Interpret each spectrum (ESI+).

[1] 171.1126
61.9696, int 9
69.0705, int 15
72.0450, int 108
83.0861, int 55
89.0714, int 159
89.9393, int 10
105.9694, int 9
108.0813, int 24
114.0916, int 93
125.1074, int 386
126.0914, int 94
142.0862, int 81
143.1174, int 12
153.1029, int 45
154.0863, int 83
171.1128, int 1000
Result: Composition C8H15N2O2+; not identified further. Retention time: 23.2 min. Energy setting: 35.
Peaks: 72.0450 = C3H6NO+ (C5H9NO lost); 83.0861 = C6H11+ (C2H4N2O2 lost); 89.0714 = C3H9N2O+ (C5H6O lost); 108.0813 = C7H10N+ (CH5NO2 lost); 114.0916 = C6H12NO+ (C2H3NO lost); 125.1074 = C7H13N2+ (CH2O2 lost); 126.0914 = C7H12NO+ (CH3NO lost); 142.0862 = C7H12NO2+ (CH3N lost); 153.1029 = C8H13N2O+ (H2O lost); 154.0863 = C8H12NO2+ (NH3 lost); 171.1128 = C8H15N2O2+ (precursor)

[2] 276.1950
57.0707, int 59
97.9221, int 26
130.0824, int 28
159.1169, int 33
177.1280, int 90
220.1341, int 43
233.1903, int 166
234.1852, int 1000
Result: Composition C17H26NO2+; not identified further. Retention time: 22.6 min. Energy setting: 35.
Peaks: 57.0707 = C4H9+; 177.1280 = C12H17O+ (C5H9NO lost); 220.1341 = C13H18NO2+ (C4H8 lost); 233.1903 = C16H25O+ (HNCO lost); 234.1852 = C15H24NO+ (C2H2O lost)

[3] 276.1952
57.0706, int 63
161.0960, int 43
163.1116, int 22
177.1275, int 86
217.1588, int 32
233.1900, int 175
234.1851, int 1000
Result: Composition C17H26NO2+; not identified further. Retention time: 23.0 min. Energy setting: 35.
Peaks: 57.0706 = C4H9+; 161.0960 = C11H13O+ (C6H13NO lost); 177.1275 = C12H17O+ (C5H9NO lost); 233.1900 = C16H25O+ (HNCO lost); 234.1851 = C15H24NO+ (C2H2O lost)

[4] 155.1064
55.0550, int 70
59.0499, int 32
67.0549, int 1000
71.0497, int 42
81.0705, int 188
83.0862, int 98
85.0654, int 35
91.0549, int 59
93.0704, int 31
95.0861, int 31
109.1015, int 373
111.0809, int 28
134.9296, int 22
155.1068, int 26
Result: C9H15O2+; most likely C9H14O2 as [M+H]+. No structure assigned. Retention time: 23.2 min. Energy setting: 35.
Peaks: 55.0550 = C4H7+ (C5H8O2 lost); 67.0549 = C5H7+ (C4H8O2 lost); 71.0497 = C4H7O+ (C5H8O lost); 81.0705 = C6H9+ (C3H6O2 lost); 83.0862 = C6H11+ (C3H4O2 lost); 91.0549 = C7H7+ (C2H8O2 lost); 109.1015 = C8H13+ (CH2O2 lost); 155.1068 = C9H15O2+ (precursor)

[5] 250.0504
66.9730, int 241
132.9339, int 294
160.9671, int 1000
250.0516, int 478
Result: Composition C7H17KNO4S+; not identified further. This ion alone may not settle the call. Retention time: 22.7 min. Energy setting: 35.
Peaks: 160.9671 = C3H6KO3S+ (C4H11NO lost); 250.0516 = C7H17KNO4S+ (precursor)

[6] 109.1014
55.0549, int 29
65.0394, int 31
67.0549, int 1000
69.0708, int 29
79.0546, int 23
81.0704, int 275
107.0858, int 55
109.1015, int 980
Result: Composition C8H13+; not identified further. Retention time: 23.1 min. Energy setting: 35.
Peaks: 67.0549 = C5H7+ (C3H6 lost); 81.0704 = C6H9+ (C2H4 lost); 109.1015 = C8H13+ (precursor)

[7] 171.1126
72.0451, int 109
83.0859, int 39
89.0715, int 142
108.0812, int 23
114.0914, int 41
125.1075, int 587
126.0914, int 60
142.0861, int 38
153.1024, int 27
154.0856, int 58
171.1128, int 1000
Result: Composition C8H15N2O2+; not identified further. Retention time: 22.7 min. Energy setting: 35.
Peaks: 72.0451 = C3H6NO+ (C5H9NO lost); 83.0859 = C6H11+ (C2H4N2O2 lost); 89.0715 = C3H9N2O+ (C5H6O lost); 114.0914 = C6H12NO+ (C2H3NO lost); 125.1075 = C7H13N2+ (CH2O2 lost); 126.0914 = C7H12NO+ (CH3NO lost); 142.0861 = C7H12NO2+ (CH3N lost); 153.1024 = C8H13N2O+ (H2O lost); 154.0856 = C8H12NO2+ (NH3 lost); 171.1128 = C8H15N2O2+ (precursor)

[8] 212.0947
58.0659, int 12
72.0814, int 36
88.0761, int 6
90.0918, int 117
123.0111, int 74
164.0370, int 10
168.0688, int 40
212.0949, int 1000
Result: Composition C7H18NO4S+; not identified further. Likely class: Organic sulfonic acids and derivatives. Retention time: 23.4 min. Energy setting: 35.
Peaks: 58.0659 = C3H8N+ (C4H10O4S lost); 72.0814 = C4H10N+ (C3H8O4S lost); 88.0761 = C4H10NO+ (C3H8O3S lost); 90.0918 = C4H12NO+ (C3H6O3S lost); 123.0111 = C3H7O3S+ (C4H11NO lost); 164.0370 = C5H10NO3S+ (C2H8O lost); 168.0688 = C5H14NO3S+ (C2H4O lost); 212.0949 = C7H18NO4S+ (precursor)

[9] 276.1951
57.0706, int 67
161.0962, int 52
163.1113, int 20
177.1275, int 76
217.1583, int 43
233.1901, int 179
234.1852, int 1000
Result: Composition C17H26NO2+; not identified further. Retention time: 23.3 min. Energy setting: 35.
Peaks: 57.0706 = C4H9+; 161.0962 = C11H13O+ (C6H13NO lost); 177.1275 = C12H17O+ (C5H9NO lost); 217.1583 = C15H21O+ (C2H5NO lost); 233.1901 = C16H25O+ (HNCO lost); 234.1852 = C15H24NO+ (C2H2O lost)

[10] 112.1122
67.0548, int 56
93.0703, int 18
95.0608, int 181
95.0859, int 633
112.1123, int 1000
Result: Composition C7H14N+; not identified further. Retention time: 22.8 min. Energy setting: 35.
Peaks: 67.0548 = C5H7+ (C2H7N lost); 95.0859 = C7H11+ (NH3 lost); 112.1123 = C7H14N+ (precursor)

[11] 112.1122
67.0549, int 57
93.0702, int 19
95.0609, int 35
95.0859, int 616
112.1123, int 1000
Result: Composition C7H14N+; not identified further. Retention time: 23.2 min. Energy setting: 35.
Peaks: 67.0549 = C5H7+ (C2H7N lost); 95.0859 = C7H11+ (NH3 lost); 112.1123 = C7H14N+ (precursor)

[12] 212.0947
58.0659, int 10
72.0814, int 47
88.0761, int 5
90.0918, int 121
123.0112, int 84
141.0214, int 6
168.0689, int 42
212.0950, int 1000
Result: Composition C7H18NO4S+; not identified further. Retention time: 22.9 min. Energy setting: 35.
Peaks: 58.0659 = C3H8N+ (C4H10O4S lost); 72.0814 = C4H10N+ (C3H8O4S lost); 88.0761 = C4H10NO+ (C3H8O3S lost); 90.0918 = C4H12NO+ (C3H6O3S lost); 123.0112 = C3H7O3S+ (C4H11NO lost); 141.0214 = C3H9O4S+ (C4H9N lost); 168.0689 = C5H14NO3S+ (C2H4O lost); 212.0950 = C7H18NO4S+ (precursor)

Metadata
Species: Mus musculus
Mass spectrometer: Thermo Q Exactive Orbitrap
Study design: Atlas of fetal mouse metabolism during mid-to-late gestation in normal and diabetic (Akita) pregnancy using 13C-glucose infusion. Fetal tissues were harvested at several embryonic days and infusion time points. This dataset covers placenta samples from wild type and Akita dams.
Material: placenta
Method: HILIC, polarity switching, 13C-glucose tracing
Genotype: wild type
Sample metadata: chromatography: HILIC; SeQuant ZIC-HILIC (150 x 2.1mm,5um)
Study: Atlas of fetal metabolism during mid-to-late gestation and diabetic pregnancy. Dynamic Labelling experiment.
